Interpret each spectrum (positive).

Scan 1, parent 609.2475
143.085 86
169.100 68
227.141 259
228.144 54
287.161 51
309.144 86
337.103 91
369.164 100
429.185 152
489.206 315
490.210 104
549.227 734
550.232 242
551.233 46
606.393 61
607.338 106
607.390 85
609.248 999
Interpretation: Likely formula C28H42O13 ([M+Na]+, ion C28H42NaO13+). Retention 5.2 min.
Annotated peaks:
m/z 287.161 C16H24NaO3+
m/z 309.144 C18H22NaO3+
m/z 369.164 C20H26NaO5+
m/z 429.185 C22H30NaO7+
m/z 489.206 C24H34NaO9+
m/z 549.227 C26H38NaO11+
m/z 609.248 C28H42NaO13+ precursor

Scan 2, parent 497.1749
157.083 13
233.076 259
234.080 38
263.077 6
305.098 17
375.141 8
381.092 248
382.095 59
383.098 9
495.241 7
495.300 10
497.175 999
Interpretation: Likely formula C25H30O9 ([M+Na]+, ion C25H30NaO9+). Likely class: Benzene and substituted derivatives. Retention 5.6 min.
Annotated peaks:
m/z 157.083 C6H14NaO3+
m/z 233.076 C11H14NaO4+
m/z 305.098 C14H18NaO6+
m/z 381.092 C19H18NaO7+
m/z 497.175 C25H30NaO9+ precursor

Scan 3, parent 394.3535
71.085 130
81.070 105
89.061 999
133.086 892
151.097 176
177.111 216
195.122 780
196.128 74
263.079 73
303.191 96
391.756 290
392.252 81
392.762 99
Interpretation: Likely formula C21H44O5 ([M+NH4]+, ion C21H48NO5+). Likely class: Organooxygen compounds. Retention 7.7 min.
Annotated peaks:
m/z 71.085 C5H11+
m/z 81.070 C6H9+
m/z 151.097 C6H15O4+
m/z 195.122 C8H19O5+
Structure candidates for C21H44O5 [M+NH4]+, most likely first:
2-[2-[2-(2-tridecoxyethoxy)ethoxy]ethoxy]ethanol, CCCCCCCCCCCCCOCCOCCOCCOCCO 13%
2-[2-[2-(2-tridecan-7-yloxyethoxy)ethoxy]ethoxy]ethanol, CCCCCCC(CCCCCC)OCCOCCOCCOCCO 6%
CCCCCCCCCCCC(C)OCCOCCOCCOCCO (in silico) 4%
not listed 77%

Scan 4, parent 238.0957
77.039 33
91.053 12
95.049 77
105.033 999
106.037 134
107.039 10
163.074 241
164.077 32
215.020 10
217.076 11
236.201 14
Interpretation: Likely formula C14H11N3O ([M+H]+, ion C14H12N3O+). Retention 4.5 min.
Annotated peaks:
m/z 95.049 C6H7O+
m/z 105.033 C7H5O+

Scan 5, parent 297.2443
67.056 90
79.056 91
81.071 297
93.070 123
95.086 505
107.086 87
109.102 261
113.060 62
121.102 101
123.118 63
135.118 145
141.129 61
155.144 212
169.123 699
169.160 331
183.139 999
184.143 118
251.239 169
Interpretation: Composition C18H33O3+; not identified further. Retention 7.0 min.
Annotated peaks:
m/z 67.056 C5H7+
m/z 79.056 C6H7+
m/z 81.071 C6H9+
m/z 93.070 C7H9+
m/z 95.086 C7H11+
m/z 107.086 C8H11+
m/z 109.102 C8H13+
m/z 113.060 C6H9O2+
m/z 121.102 C9H13+
m/z 123.118 C9H15+
m/z 135.118 C10H15+
m/z 141.129 C9H17O+
m/z 155.144 C10H19O+
m/z 169.123 C10H17O2+
m/z 169.160 C11H21O+
m/z 183.139 C11H19O2+
m/z 251.239 C17H31O+

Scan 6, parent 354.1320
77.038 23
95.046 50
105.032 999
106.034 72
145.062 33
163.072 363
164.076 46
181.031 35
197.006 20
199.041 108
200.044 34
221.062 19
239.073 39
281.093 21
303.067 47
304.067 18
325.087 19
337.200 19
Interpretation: Composition C18H21NNaO5+; not identified further. Another ion of the same compound would help confirm this. Retention 6.7 min.
Annotated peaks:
m/z 95.046 C4H8NaO+
m/z 105.032 C5H6NaO+
m/z 163.072 C8H12NaO2+
m/z 199.041 C12H7O3+

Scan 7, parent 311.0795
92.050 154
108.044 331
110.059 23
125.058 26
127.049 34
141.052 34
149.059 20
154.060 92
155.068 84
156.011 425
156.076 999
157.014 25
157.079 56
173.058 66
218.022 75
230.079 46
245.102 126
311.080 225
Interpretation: Composition C12H15N4O4S+; not identified further. Likely class: Benzene and substituted derivatives. Retention 3.8 min.
Annotated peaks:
m/z 92.050 C6H6N+
m/z 108.044 C6H6NO+
m/z 154.060 C6H8N3O2+
m/z 156.011 C6H6NO2S+
m/z 156.076 C6H10N3O2+
m/z 173.058 C6H9N2O4+
m/z 245.102 C12H13N4O2+
m/z 311.080 C12H15N4O4S+ precursor

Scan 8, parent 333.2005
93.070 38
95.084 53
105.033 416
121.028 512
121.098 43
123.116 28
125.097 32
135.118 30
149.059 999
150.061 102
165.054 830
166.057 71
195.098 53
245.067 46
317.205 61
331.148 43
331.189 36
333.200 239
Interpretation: No confident match or formula. Retention 5.2 min.

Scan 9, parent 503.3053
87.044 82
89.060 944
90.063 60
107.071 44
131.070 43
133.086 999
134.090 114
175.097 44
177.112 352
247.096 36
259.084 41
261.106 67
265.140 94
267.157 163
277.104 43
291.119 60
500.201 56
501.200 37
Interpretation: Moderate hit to undecaethylene glycol, OCCOCCOCCOCCOCCOCCOCCOCCOCCOCCOCCO; C22H46O12 as [M+H]+. The formula is firmer than the structure. Compound class: Organic oxygen compounds / Organooxygen compounds. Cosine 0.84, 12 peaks. Retention 3.2 min.
Annotated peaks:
m/z 87.044 C4H7O2+
m/z 89.060 C4H9O2+
m/z 107.071 C4H11O3+
m/z 131.070 C6H11O3+
m/z 133.086 C6H13O3+
m/z 175.097 C8H15O4+
m/z 177.112 C8H17O4+

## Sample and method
Acquired on: impact
Study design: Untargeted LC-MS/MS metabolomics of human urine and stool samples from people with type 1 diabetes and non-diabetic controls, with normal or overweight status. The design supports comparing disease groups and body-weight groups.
Run type: blank
Method: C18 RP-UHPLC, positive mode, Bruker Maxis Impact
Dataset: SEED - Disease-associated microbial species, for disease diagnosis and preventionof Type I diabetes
